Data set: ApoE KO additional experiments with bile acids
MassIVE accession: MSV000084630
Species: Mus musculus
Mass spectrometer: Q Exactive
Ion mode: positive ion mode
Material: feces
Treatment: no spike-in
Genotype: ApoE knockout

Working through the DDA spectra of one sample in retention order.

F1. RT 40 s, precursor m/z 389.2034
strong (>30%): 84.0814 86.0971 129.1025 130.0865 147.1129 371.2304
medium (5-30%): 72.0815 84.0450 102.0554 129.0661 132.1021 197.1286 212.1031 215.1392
C16H29N4O7+; most likely C16H28N4O7 as [M+H]+. No structure assigned. Estimated probability 0.95.
Peak assignments: m/z 72.0815 C4H10N+; m/z 84.0450 C4H6NO+; m/z 84.0814 C5H10N+; m/z 86.0971 C5H12N+; m/z 102.0554 C4H8NO2+; m/z 129.0661 C5H9N2O2+; m/z 129.1025 C6H13N2O+; m/z 130.0865 C6H12NO2+; m/z 132.1021 C6H14NO2+; m/z 147.1129 C6H15N2O2+; m/z 197.1286 C10H17N2O2+ (C6H12N2O5 lost); m/z 212.1031 C9H14N3O3+ (C7H15NO4 lost); m/z 215.1392 C10H19N2O3+ (C6H10N2O4 lost)

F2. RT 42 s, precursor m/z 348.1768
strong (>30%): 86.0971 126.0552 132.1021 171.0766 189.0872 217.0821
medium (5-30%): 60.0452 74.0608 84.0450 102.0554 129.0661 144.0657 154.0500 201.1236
C14H26N3O7+; most likely C14H25N3O7 as [M+H]+. No structure assigned. Estimated probability 0.98.
Peak assignments: m/z 60.0452 C2H6NO+; m/z 74.0608 C3H8NO+; m/z 84.0450 C4H6NO+; m/z 86.0971 C5H12N+; m/z 102.0554 C4H8NO2+; m/z 126.0552 C6H8NO2+; m/z 129.0661 C5H9N2O2+; m/z 132.1021 C6H14NO2+; m/z 144.0657 C6H10NO3+; m/z 154.0500 C7H8NO3+ (C7H18N2O4 lost); m/z 171.0766 C7H11N2O3+ (C7H15NO4 lost); m/z 189.0872 C7H13N2O4+ (C7H13NO3 lost); m/z 201.1236 C9H17N2O3+ (C5H9NO4 lost); m/z 217.0821 C8H13N2O5+ (C6H13NO2 lost)

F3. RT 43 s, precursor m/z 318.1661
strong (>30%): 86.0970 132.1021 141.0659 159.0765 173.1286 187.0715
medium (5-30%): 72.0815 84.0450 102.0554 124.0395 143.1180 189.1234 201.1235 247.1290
C13H24N3O6+; most likely C13H23N3O6 as [M+H]+. No structure assigned. Estimated probability 0.99.
Peak assignments: m/z 72.0815 C4H10N+; m/z 84.0450 C4H6NO+; m/z 86.0970 C5H12N+; m/z 102.0554 C4H8NO2+; m/z 124.0395 C6H6NO2+ (C7H18N2O4 lost); m/z 132.1021 C6H14NO2+ (C7H10N2O4 lost); m/z 141.0659 C6H9N2O2+ (C7H15NO4 lost); m/z 143.1180 C7H15N2O+ (C6H9NO5 lost); m/z 159.0765 C6H11N2O3+ (C7H13NO3 lost); m/z 173.1286 C8H17N2O2+ (C5H7NO4 lost); m/z 187.0715 C7H11N2O4+ (C6H13NO2 lost); m/z 189.1234 C8H17N2O3+ (C5H7NO3 lost); m/z 201.1235 C9H17N2O3+ (C4H7NO3 lost); m/z 247.1290 C10H19N2O5+ (C3H5NO lost)

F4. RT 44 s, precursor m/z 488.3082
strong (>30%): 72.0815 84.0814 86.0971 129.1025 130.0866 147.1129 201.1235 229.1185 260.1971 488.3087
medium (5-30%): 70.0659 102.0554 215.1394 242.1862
C22H42N5O7+; most likely C22H41N5O7 as [M+H]+. No structure assigned. Class: Polypeptides. Estimated probability 1.00.
Peak assignments: m/z 70.0659 C4H8N+; m/z 72.0815 C4H10N+; m/z 84.0814 C5H10N+; m/z 86.0971 C5H12N+; m/z 102.0554 C4H8NO2+; m/z 129.1025 C6H13N2O+; m/z 130.0866 C6H12NO2+; m/z 147.1129 C6H15N2O2+; m/z 201.1235 C9H17N2O3+; m/z 215.1394 C10H19N2O3+; m/z 229.1185 C10H17N2O4+; m/z 242.1862 C12H24N3O2+; m/z 260.1971 C12H26N3O3+; m/z 488.3087 C22H42N5O7+ (precursor)

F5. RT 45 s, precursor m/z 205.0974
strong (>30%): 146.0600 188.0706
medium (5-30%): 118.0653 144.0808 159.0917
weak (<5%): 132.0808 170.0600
Level 2: Tryptophan | C11H12N2O2 | [M+H]+ | NC(Cc1c[nH]c2ccccc12)C(=O)O The isomer O=C(O)CNCc1c[nH]c2ccccc12 fits about as well. Belongs to Organoheterocyclic compounds > Indoles and derivatives.
Peak assignments: m/z 118.0653 C8H8N+ (C3H5NO2 lost); m/z 132.0808 C9H10N+ (C2H3NO2 lost); m/z 144.0808 C10H10N+ (CH3NO2 lost); m/z 146.0600 C9H8NO+ (C2H5NO lost); m/z 159.0917 C10H11N2+ (CH2O2 lost); m/z 170.0600 C11H8NO+ (H2O + NH3 lost); m/z 188.0706 C11H10NO2+ (NH3 lost)

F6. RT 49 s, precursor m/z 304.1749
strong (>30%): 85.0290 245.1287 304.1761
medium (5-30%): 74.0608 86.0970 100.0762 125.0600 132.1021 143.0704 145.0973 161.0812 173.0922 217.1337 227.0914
[M+H]+ of CAR 7:1;O2, C14H25NO6 (rule-based lipid annotation).
Peak assignments: m/z 74.0608 C3H8NO+; m/z 85.0290 C4H5O2+; m/z 86.0970 C5H12N+; m/z 100.0762 C5H10NO+; m/z 125.0600 C7H9O2+ (C7H17NO4 lost); m/z 132.1021 C6H14NO2+ (C8H12O4 lost); m/z 143.0704 C7H11O3+ (C7H15NO3 lost); m/z 161.0812 C7H13O4+ (C7H13NO2 lost); m/z 227.0914 C11H15O5+ (C3H11NO lost); m/z 304.1761 C14H26NO6+ (precursor)

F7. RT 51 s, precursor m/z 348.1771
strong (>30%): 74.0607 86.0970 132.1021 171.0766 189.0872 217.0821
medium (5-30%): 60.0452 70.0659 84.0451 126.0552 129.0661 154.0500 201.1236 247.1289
C14H26N3O7+; most likely C14H25N3O7 as [M+H]+. No structure assigned. Estimated probability 0.98.
Peak assignments: m/z 60.0452 C2H6NO+; m/z 70.0659 C4H8N+; m/z 74.0607 C3H8NO+; m/z 84.0451 C4H6NO+; m/z 86.0970 C5H12N+; m/z 126.0552 C6H8NO2+; m/z 129.0661 C5H9N2O2+; m/z 132.1021 C6H14NO2+; m/z 154.0500 C7H8NO3+ (C7H18N2O4 lost); m/z 171.0766 C7H11N2O3+ (C7H15NO4 lost); m/z 189.0872 C7H13N2O4+ (C7H13NO3 lost); m/z 201.1236 C9H17N2O3+ (C5H9NO4 lost); m/z 217.0821 C8H13N2O5+ (C6H13NO2 lost); m/z 247.1289 C10H19N2O5+ (C4H7NO2 lost)

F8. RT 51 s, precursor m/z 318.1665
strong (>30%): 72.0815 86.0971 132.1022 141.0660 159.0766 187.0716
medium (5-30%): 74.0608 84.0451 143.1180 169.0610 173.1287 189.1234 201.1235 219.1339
C13H24N3O6+; most likely C13H23N3O6 as [M+H]+. No structure assigned. Estimated probability 0.98.
Peak assignments: m/z 72.0815 C4H10N+; m/z 74.0608 C3H8NO+; m/z 84.0451 C4H6NO+; m/z 86.0971 C5H12N+; m/z 132.1022 C6H14NO2+ (C7H10N2O4 lost); m/z 141.0660 C6H9N2O2+ (C7H15NO4 lost); m/z 143.1180 C7H15N2O+ (C6H9NO5 lost); m/z 159.0766 C6H11N2O3+ (C7H13NO3 lost); m/z 169.0610 C7H9N2O3+ (C6H15NO3 lost); m/z 173.1287 C8H17N2O2+ (C5H7NO4 lost); m/z 187.0716 C7H11N2O4+ (C6H13NO2 lost); m/z 189.1234 C8H17N2O3+ (C5H7NO3 lost); m/z 201.1235 C9H17N2O3+ (C4H7NO3 lost); m/z 219.1339 C9H19N2O4+ (C4H5NO2 lost)
